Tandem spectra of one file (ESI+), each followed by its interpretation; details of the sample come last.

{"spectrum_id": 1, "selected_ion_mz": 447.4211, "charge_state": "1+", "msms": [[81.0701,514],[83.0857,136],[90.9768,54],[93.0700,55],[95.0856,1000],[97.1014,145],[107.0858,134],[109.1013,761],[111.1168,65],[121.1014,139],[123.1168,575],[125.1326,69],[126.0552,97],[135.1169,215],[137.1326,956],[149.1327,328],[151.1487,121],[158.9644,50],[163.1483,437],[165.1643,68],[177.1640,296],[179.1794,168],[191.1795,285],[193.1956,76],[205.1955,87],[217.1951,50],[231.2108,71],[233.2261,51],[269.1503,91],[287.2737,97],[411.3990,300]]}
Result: Ion C30H55O2+, likely [M+H]+ of C30H54O2; structure open. Elutes at 8.0 min.
Possible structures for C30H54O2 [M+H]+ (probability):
0.11 CC(=CCCC1C(C)(O)CCC2C(C)(C)CCCC21C)CCC1C(C)(C)CCCC1(C)O
0.05 CC1(C)CCCC2(C)C1CCC(C)(O)C2CCC1C(C)(O)CCC2C(C)(C)CCCC21C
0.84 none of these

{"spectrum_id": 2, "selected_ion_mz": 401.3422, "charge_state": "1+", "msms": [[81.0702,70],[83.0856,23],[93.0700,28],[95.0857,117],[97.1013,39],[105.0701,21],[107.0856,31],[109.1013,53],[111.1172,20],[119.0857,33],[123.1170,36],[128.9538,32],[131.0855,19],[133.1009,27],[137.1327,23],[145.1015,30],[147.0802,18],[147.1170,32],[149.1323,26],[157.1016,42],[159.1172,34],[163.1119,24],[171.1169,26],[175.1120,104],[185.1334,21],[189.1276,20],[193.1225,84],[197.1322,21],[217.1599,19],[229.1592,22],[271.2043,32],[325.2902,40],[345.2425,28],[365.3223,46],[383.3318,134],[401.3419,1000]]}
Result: The ion is C27H45O2+. Elutes at 8.0 min.

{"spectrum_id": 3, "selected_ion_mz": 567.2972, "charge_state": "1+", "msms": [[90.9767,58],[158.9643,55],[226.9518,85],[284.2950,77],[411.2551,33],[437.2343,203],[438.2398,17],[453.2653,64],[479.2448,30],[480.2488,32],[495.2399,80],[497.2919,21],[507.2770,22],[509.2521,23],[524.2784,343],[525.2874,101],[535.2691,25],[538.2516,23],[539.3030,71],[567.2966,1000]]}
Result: Ion C34H39N4O4+, likely [M+H]+ of C34H38N4O4; structure open. Likely class: Tetrapyrroles and derivatives. Elutes at 7.8 min.
Possible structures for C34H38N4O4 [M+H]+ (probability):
0.23 CCC1c2cc3[nH]c4c(c5nc(cc6[nH]c(cc(n2)C1C)c(C(C)=O)c6C)C(C)C5CCC(=O)OC)CC(=O)c4c3C
0.10 CCC1c2cc3[nH]c4c(c5nc(cc6[nH]c(cc(n2)C1C)c(C(C)=O)c6C)C(C)C5CCC(=O)CO)CC(=O)c4c3C
0.04 CCC1c2cc3[nH]c4c(c3C)C(=O)C(C)c4c3nc(cc4[nH]c(cc(n2)C1C)c(C(C)=O)c4C)C(C)C3CCC(=O)O
0.63 none of these

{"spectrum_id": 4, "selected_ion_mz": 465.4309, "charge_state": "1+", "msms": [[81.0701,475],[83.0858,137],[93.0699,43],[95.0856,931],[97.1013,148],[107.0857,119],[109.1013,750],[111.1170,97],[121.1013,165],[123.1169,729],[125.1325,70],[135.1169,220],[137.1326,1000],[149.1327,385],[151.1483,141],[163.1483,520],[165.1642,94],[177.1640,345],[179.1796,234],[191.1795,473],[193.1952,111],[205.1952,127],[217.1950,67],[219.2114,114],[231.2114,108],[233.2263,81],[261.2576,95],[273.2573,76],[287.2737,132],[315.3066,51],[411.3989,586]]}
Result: Best ion formula, uncertain: C30H57O3+. Elutes at 8.1 min.

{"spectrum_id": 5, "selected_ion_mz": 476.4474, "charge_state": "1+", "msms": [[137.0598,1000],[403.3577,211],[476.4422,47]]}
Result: The ion is C31H58NO2+. Likely class: Phenol ethers. Elutes at 8.1 min.

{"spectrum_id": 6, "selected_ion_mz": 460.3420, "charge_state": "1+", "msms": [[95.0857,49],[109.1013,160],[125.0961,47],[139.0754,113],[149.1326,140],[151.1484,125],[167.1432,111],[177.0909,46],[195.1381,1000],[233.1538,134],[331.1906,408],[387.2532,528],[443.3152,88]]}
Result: The ion is C28H46NO4+. Elutes at 8.5 min.

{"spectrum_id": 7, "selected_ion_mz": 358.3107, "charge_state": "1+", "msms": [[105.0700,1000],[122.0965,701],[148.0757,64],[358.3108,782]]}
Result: Ion C24H40NO+, likely [M+H]+ of C24H39NO; structure open. Elutes at 7.6 min.

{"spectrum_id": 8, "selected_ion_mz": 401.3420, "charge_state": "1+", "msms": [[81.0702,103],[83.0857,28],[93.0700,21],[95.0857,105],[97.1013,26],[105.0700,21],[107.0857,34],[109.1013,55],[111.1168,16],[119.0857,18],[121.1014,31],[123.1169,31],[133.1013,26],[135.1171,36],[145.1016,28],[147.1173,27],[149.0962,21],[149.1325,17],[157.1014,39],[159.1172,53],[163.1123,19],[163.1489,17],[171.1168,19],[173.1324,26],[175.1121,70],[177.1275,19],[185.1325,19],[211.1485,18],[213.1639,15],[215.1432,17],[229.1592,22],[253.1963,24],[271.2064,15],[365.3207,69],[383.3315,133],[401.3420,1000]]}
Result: Neutral formula C27H44O2 ([M+H]+); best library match 7-Oxocholesterol, SMILES C(CCC(C)C)C(C)C1CCC2C3C(=O)C=C4CC(O)CCC4(C)C3CCC12C. Ambiguous: Calcidiol (C=C1CCC(O)CC1=CC=C1CCCC2(C)C1CCC2C(C)CCCC(C)(C)O) fits too. Elutes at 8.5 min.

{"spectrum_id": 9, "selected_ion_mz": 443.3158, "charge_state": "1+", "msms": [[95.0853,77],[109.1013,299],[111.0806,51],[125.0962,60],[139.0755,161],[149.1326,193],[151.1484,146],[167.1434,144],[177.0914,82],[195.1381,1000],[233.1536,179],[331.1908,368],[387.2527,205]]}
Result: Best ion formula, uncertain: C28H43O4+. This ion alone may not settle the call. Elutes at 8.5 min.

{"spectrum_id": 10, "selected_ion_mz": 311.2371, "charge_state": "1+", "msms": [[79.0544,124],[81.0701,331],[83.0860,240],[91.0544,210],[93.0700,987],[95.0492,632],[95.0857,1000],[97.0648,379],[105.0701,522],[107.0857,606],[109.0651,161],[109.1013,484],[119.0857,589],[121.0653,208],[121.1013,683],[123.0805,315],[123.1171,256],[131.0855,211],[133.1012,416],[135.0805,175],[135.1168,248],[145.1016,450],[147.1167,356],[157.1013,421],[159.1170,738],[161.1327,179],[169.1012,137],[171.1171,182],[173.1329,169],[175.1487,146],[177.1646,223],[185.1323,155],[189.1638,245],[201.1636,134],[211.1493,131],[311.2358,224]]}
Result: The ion is C22H31O+. Elutes at 8.0 min.

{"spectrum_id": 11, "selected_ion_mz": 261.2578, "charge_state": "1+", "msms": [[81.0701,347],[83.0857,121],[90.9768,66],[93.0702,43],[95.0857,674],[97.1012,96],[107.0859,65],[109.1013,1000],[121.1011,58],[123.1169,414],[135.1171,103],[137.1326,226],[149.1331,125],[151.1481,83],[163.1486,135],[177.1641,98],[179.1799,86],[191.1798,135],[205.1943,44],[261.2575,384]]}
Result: The ion is C19H33+. Elutes at 8.0 min.

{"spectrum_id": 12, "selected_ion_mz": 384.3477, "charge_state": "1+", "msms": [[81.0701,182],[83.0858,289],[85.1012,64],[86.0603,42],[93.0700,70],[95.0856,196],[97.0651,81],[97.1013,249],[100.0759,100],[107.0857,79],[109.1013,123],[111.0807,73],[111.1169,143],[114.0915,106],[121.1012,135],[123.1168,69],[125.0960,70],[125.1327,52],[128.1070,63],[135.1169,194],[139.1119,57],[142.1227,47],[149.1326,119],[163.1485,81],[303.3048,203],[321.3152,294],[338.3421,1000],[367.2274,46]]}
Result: Ion C23H46NO3+, likely [M+H]+ of C23H45NO3; structure open. Elutes at 7.8 min.
Possible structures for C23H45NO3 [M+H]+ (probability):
0.14 23-amino-23-oxotricosanoic acid, NC(=O)CCCCCCCCCCCCCCCCCCCCCC(=O)O
0.86 none of these

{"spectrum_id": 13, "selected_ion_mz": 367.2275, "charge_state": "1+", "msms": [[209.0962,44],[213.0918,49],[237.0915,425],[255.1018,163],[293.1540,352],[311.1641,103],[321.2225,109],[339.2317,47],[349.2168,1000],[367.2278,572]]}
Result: The ion is C24H31O3+. Elutes at 7.7 min.

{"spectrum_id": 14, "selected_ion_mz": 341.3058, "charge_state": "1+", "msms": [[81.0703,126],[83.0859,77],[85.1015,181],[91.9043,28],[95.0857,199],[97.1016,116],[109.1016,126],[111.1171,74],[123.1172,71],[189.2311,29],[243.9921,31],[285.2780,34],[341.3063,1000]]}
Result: The ion is C21H41O3+. Likely class: Glycerolipids. Elutes at 7.7 min.

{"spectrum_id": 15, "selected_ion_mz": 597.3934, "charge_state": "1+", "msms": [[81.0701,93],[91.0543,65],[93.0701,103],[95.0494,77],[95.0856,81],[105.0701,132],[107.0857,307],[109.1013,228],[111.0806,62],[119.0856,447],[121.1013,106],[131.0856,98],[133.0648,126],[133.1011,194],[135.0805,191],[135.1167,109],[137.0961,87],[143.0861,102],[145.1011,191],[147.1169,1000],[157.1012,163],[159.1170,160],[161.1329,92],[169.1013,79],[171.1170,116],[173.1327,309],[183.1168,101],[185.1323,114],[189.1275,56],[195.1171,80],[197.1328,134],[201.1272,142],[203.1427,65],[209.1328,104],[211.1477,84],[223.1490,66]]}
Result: The ion is C40H53O4+. Likely class: Prenol lipids. Elutes at 8.1 min.

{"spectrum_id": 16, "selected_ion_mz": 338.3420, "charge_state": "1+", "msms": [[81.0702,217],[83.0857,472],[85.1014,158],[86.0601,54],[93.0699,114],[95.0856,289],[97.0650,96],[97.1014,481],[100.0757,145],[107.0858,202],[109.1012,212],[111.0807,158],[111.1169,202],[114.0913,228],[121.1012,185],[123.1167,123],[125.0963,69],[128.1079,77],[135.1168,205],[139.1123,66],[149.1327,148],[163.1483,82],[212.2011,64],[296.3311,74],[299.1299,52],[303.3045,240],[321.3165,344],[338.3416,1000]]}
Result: The ion is C22H44NO+. Likely class: Fatty Acyls. May be an in-source fragment of scan 12. Elutes at 7.8 min.

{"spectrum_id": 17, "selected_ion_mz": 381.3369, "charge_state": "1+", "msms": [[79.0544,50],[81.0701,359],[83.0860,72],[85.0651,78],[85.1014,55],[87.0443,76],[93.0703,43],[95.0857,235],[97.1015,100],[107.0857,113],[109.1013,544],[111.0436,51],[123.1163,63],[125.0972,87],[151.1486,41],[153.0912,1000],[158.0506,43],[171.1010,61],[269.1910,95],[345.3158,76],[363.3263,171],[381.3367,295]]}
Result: Best ion formula, uncertain: C24H45O3+. Elutes at 8.2 min.

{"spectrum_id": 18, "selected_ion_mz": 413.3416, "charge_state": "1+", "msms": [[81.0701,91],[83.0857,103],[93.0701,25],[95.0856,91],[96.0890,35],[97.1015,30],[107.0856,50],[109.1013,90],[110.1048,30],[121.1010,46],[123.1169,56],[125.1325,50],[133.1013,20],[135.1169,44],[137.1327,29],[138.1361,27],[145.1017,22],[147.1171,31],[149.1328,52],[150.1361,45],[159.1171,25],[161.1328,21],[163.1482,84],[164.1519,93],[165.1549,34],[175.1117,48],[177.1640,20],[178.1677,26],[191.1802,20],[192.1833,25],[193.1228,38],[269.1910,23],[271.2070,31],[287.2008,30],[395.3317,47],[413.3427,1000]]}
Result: Ion C28H45O2+, likely [M+H]+ of C28H44O2; structure open. Elutes at 8.0 min.
Possible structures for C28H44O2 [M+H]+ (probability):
0.41 1alpha-hydroxyvitamin D2, C=C1C(=CC=C2CCCC3(C)C2CCC3C(C)C=CC(C)C(C)C)CC(O)CC1O
0.17 7-hydroxyergosterol, CC(C)C(C)C=CC(C)C1CCC2C3=C(O)C=C4CC(O)CCC4(C)C3CCC21C
0.04 Parguesterol A, C=C(CCC(C)C1CCC2C3C(C=O)=C4CC(O)CCC4(C)C3CCC12C)C(C)C
0.38 none of these

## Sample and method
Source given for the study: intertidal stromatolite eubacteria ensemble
Acquired on: Q Exactive
Preparation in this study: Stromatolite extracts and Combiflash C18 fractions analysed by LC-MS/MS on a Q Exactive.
Setting: intertidal pool
Study: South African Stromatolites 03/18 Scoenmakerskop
